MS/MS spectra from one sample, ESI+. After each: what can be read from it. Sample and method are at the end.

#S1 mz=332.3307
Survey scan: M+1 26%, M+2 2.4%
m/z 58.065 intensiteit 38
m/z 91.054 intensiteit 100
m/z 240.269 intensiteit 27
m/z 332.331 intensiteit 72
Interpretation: Ion formula C23H42N+; adduct and structure open. Class: Benzene and substituted derivatives. Eluted at 360 s. Energy setting: 50.
Fragment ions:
- 332.331 = precursor
- 240.269 = C16H34N+ loss of C7H8
- 91.054 = C7H7+
- 58.065 = C3H8N+

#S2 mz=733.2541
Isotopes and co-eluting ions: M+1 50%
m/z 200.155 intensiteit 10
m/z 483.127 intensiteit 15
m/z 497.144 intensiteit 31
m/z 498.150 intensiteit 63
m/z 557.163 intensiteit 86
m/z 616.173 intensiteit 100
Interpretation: Precursor ion composition C23H47FN4O19P+; no structure assigned. Eluted at 363 s. Energy setting: 50.
Fragment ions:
- 616.173 = C21H35N3O16P+
- 498.150 = C14H30FN3O13P+
- 497.144 = C16H31FO14P+
- 483.127 = C15H29FO14P+
- 200.155 = C10H19FN3+

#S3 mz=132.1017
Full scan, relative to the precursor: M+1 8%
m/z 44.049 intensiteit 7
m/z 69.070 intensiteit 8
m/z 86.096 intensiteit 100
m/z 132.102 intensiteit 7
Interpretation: Tentative: Leucine (C6H13NO2, [M+H]+), CC(C)CC(N)C(=O)O, or a close isomer. The isomer Norleucine (CCCCC(N)C(=O)O) fits about as well. (Carboxylic acids and derivatives). Eluted at 364 s. Energy setting: 50.
Fragment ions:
- 132.102 = precursor
- 86.096 = C5H12N+ loss of CH2O2
- 69.070 = C5H9+ loss of CH5NO2
- 44.049 = C2H6N+ loss of C4H8O2

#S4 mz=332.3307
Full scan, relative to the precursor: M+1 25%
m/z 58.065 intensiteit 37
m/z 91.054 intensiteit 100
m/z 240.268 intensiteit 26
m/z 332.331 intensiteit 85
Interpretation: [M]+ of C23H42N: Benzyl-dimethyl-tetradecylammonium, CCCCCCCCCCCCCC[N+](C)(C)Cc1ccccc1, or an isomer much like it. Class: Benzene and substituted derivatives. Eluted at 364 s. Energy setting: 50.
Possible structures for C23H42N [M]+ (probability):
- 0.97 Benzyl-dimethyl-tetradecylammonium, CCCCCCCCCCCCCC[N+](C)(C)Cc1ccccc1
- 0.03 not listed
Fragment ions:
- 332.331 = precursor
- 240.268 = C16H34N+ loss of C7H8
- 91.054 = C7H7+
- 58.065 = C3H8N+

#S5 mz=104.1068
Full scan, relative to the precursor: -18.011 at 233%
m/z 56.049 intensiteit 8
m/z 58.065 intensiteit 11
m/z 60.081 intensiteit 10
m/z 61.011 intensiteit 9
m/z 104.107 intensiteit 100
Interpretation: Choline, C[N+](C)(C)CCO; C5H14NO, [M]+. No standard was run. Class: Organonitrogen compounds. Eluted at 363 s. Energy setting: 50.
Possible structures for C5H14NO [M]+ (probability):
- 0.96 Choline, C[N+](C)(C)CCO
- 0.04 not listed
Fragment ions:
- 104.107 = precursor
- 60.081 = C3H10N+ protonated trimethylamine
- 58.065 = C3H8N+ dimethyliminium
- 56.049 = C3H6N+ loss of C2H8O

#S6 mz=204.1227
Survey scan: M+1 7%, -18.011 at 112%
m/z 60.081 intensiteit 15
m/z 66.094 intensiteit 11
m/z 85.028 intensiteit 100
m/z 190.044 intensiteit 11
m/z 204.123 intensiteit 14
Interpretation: Ion formula C9H18NO4+; adduct and structure open. Eluted at 363 s. Energy setting: 50.
Fragment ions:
- 204.123 = precursor
- 85.028 = C4H5O2+
- 60.081 = C3H10N+

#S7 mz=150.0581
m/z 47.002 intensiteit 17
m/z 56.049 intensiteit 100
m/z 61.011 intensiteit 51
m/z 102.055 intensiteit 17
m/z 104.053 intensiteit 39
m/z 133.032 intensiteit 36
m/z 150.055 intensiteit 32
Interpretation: Neutral formula C5H11NO2S ([M+H]+); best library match Methionine, SMILES CSCCC(N)C(=O)O. No standard was run, so an isomer is possible. Class: Carboxylic acids and derivatives. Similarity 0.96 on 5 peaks. Eluted at 361 s. Energy setting: 50.
Fragment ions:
- 133.032 = C5H9O2S+ loss of NH3
- 104.053 = C4H10NS+ loss of CH2O2
- 102.055 = C4H8NO2+ loss of CH4S
- 61.011 = C2H5S+ loss of C3H7NO2
- 56.049 = C3H6N+ loss of C2H6O2S

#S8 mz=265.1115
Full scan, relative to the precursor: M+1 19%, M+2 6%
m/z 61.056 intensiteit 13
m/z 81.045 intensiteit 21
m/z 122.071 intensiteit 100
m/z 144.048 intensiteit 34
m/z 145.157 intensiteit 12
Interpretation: Ion formula C12H17N4OS+; adduct and structure open. Class: Diazines. Eluted at 362 s. Energy setting: 50.
Fragment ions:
- 144.048 = C6H10NOS+
- 122.071 = C6H8N3+
- 81.045 = C4H5N2+

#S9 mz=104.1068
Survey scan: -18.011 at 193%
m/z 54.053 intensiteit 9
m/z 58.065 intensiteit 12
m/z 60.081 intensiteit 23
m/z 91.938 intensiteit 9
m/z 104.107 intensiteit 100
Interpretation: Ion formula C5H14NO+; adduct and structure open. Class: Organonitrogen compounds. Eluted at 357 s. Energy setting: 50.
Fragment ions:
- 104.107 = precursor
- 60.081 = C3H10N+ loss of C2H4O
- 58.065 = C3H8N+ loss of C2H6O

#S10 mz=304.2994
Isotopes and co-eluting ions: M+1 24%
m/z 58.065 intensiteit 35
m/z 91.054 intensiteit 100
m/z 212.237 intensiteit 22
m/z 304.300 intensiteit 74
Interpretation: Ion formula C21H38N+; adduct and structure open. Class: Benzene and substituted derivatives. Eluted at 365 s. Energy setting: 50.
Fragment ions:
- 304.300 = precursor
- 212.237 = C14H30N+ loss of C7H8
- 91.054 = C7H7+
- 58.065 = C3H8N+

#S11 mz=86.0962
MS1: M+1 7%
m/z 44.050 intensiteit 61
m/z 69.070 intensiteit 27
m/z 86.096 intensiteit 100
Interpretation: Ion formula C5H12N+; adduct and structure open. Possibly formed in the source. Eluted at 365 s. Energy setting: 50.
Fragment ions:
- 86.096 = precursor
- 69.070 = C5H9+ loss of NH3
- 44.050 = C2H6N+ loss of C3H6

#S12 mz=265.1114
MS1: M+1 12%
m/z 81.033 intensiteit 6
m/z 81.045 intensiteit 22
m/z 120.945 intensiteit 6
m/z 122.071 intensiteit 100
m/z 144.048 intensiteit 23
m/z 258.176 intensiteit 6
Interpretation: Ion formula C12H17N4OS+; adduct and structure open. Class: Diazines. Eluted at 357 s. Energy setting: 50.
Fragment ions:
- 144.048 = C6H10NOS+
- 122.071 = C6H8N3+
- 81.045 = C4H5N2+
- 81.033 = C5H5O+

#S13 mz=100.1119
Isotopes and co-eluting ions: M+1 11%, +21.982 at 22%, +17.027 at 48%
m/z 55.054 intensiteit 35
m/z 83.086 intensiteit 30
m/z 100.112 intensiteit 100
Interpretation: Ion formula C6H14N+; adduct and structure open. Eluted at 357 s. Energy setting: 50.
Fragment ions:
- 100.112 = precursor
- 83.086 = C6H11+ loss of NH3
- 55.054 = C4H7+ loss of C2H7N

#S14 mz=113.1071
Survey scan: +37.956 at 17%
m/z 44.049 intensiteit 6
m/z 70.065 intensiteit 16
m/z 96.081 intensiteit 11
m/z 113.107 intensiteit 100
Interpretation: Ion formula C6H13N2+; adduct and structure open. Eluted at 364 s. Energy setting: 50.
Possible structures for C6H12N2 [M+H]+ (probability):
- 0.06 2,4,5-trimethyl-2,3-dihydro-1H-imidazole, CC1=C(C)NC(C)N1
- 0.06 5,6-dimethyl-1,2,3,6-tetrahydropyrazine, CC1=NCCNC1C
- 0.06 1,2,3,6,7,8-hexahydro-1,4-diazocine, C1=NCCNCCC1
- 0.03 1-[(2R)-pyrrolidin-2-yl]ethanimine, CC(=N)C1CCCN1
- 0.79 not listed
Fragment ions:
- 113.107 = precursor
- 96.081 = C6H10N+ loss of NH3
- 70.065 = C4H8N+ loss of C2H5N
- 44.049 = C2H6N+ loss of C4H7N

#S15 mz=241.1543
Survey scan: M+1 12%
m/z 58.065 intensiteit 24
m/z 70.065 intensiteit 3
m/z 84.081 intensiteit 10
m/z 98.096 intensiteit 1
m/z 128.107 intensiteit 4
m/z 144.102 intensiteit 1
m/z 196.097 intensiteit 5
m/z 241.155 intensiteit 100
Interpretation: Ion formula C12H21N2O3+; adduct and structure open. Class: Carboxylic acids and derivatives. Eluted at 365 s. Energy setting: 50.
Fragment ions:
- 241.155 = precursor
- 196.097 = C10H14NO3+ loss of C2H7N
- 144.102 = C7H14NO2+ loss of C5H7NO
- 128.107 = C7H14NO+
- 98.096 = C6H12N+
- 84.081 = C5H10N+
- 70.065 = C4H8N+
- 58.065 = C3H8N+

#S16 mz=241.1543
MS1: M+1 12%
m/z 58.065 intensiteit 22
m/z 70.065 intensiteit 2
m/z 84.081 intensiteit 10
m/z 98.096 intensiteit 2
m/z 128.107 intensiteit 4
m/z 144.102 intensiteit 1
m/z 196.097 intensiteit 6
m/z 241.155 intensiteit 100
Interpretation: Ion formula C12H21N2O3+; adduct and structure open. Class: Carboxylic acids and derivatives. Eluted at 361 s. Energy setting: 50.
Possible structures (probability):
- 0.30 N,N-dimethyl-prolyl-proline, C[N+]1(C)CCCC1C(=O)N1CCCC1C(=O)O as [M]+
- 0.03 CN(C)CCC=CC(=O)N1CCCC1C(=O)O as [M+H]+ (in silico)
- 0.67 not listed
Fragment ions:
- 241.155 = precursor
- 196.097 = C10H14NO3+ loss of C2H7N
- 144.102 = C7H14NO2+ loss of C5H7NO
- 128.107 = C7H14NO+
- 98.096 = C6H12N+
- 84.081 = C5H10N+
- 70.065 = C4H8N+
- 58.065 = C3H8N+

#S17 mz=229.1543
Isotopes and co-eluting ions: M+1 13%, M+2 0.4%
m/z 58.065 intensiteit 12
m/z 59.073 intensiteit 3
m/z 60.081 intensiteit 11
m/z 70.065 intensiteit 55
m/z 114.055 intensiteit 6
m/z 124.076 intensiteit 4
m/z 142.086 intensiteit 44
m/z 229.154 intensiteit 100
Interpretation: Ion formula C11H21N2O3+; adduct and structure open. Class: Carboxylic acids and derivatives. Eluted at 359 s. Energy setting: 50.
Fragment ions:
- 229.154 = precursor
- 142.086 = C7H12NO2+ loss of C4H9NO
- 124.076 = C7H10NO+
- 114.055 = C5H8NO2+
- 70.065 = C4H8N+
- 60.081 = C3H10N+
- 58.065 = C3H8N+

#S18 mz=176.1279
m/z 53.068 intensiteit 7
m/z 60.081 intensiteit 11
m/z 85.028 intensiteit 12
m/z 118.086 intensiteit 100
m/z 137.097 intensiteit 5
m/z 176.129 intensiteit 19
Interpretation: Ion formula C8H18NO3+; adduct and structure open. Eluted at 361 s. Energy setting: 50.
Possible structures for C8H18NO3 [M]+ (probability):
- 0.13 C[N+](C)(C)CC(=O)OCCCO (in silico)
- 0.05 CC(O)COC(=O)C[N+](C)(C)C (in silico)
- 0.82 not listed
Fragment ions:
- 176.129 = precursor
- 118.086 = C5H12NO2+ loss of C3H6O
- 85.028 = C4H5O2+ loss of C4H13NO
- 60.081 = C3H10N+

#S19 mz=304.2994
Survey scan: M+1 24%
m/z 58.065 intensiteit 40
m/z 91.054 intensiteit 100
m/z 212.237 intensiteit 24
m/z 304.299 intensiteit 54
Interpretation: [M]+ of C21H38N: Benzododecinium, CCCCCCCCCCCC[N+](C)(C)Cc1ccccc1, or an isomer much like it. Class: Benzene and substituted derivatives. Eluted at 360 s. Energy setting: 50.
Possible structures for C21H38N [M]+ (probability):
- 0.97 Benzododecinium, CCCCCCCCCCCC[N+](C)(C)Cc1ccccc1
- 0.03 not listed
Fragment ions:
- 304.299 = precursor
- 212.237 = C14H30N+ loss of C7H8
- 91.054 = C7H7+
- 58.065 = C3H8N+

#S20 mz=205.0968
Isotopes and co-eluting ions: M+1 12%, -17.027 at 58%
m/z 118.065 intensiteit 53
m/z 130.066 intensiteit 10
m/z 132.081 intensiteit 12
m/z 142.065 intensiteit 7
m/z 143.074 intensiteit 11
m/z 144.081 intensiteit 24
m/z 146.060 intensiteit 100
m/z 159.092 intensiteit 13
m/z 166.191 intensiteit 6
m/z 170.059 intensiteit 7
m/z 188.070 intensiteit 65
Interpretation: C11H12N2O2, seen as [M+H]+. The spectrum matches Tryptophan, NC(Cc1c[nH]c2ccccc12)C(=O)O (MSI level 2). Class: Organoheterocyclic compounds / Indoles and derivatives. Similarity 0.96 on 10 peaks. Eluted at 361 s. Energy setting: 50.
Fragment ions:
- 188.070 = C11H10NO2+ loss of NH3
- 159.092 = C10H11N2+ tryptophan immonium
- 146.060 = C9H8NO+ loss of C2H5NO
- 144.081 = C10H10N+ loss of CH3NO2
- 142.065 = C10H8N+ loss of CH5NO2
- 132.081 = C9H10N+ from *Cc1c[nH]c2ccccc12
- 130.066 = C9H8N+ indolylmethyl (quinolinium)
- 118.065 = C8H8N+ from *c1c[nH]c2ccccc12

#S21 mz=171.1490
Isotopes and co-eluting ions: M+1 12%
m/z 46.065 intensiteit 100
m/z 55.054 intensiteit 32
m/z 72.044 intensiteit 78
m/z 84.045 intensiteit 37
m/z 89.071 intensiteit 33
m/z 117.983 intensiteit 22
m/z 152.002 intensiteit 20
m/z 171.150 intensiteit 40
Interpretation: C9H19N2O+; most likely C9H18N2O as [M+H]+. No structure assigned. Class: Organic carbonic acids and derivatives. Eluted at 364 s. Energy setting: 50.
Possible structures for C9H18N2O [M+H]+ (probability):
- 0.30 3-Cyclohexyl-1,1-dimethylurea, CN(C)C(=O)NC1CCCCC1
- 0.70 not listed
Fragment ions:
- 171.150 = precursor
- 89.071 = C3H9N2O+ loss of C6H10
- 84.045 = C4H6NO+ loss of C5H13N
- 72.044 = C3H6NO+ loss of C6H13N
- 55.054 = C4H7+
- 46.065 = C2H8N+

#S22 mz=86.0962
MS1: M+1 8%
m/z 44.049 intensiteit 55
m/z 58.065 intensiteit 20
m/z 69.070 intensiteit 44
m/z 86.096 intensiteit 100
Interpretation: Ion formula C5H12N+; adduct and structure open. Possibly formed in the source. Eluted at 360 s. Energy setting: 50.
Fragment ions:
- 86.096 = precursor
- 69.070 = C5H9+ loss of NH3
- 58.065 = C3H8N+ loss of C2H4
- 44.049 = C2H6N+ loss of C3H6

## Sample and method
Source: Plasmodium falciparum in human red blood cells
Instrument: Thermo Orbitrap Exploris 240
Health: infected
Strain: PfD7-GFP
Material: red blood cells
Time: 8 h
Dose: 41 µM
Sample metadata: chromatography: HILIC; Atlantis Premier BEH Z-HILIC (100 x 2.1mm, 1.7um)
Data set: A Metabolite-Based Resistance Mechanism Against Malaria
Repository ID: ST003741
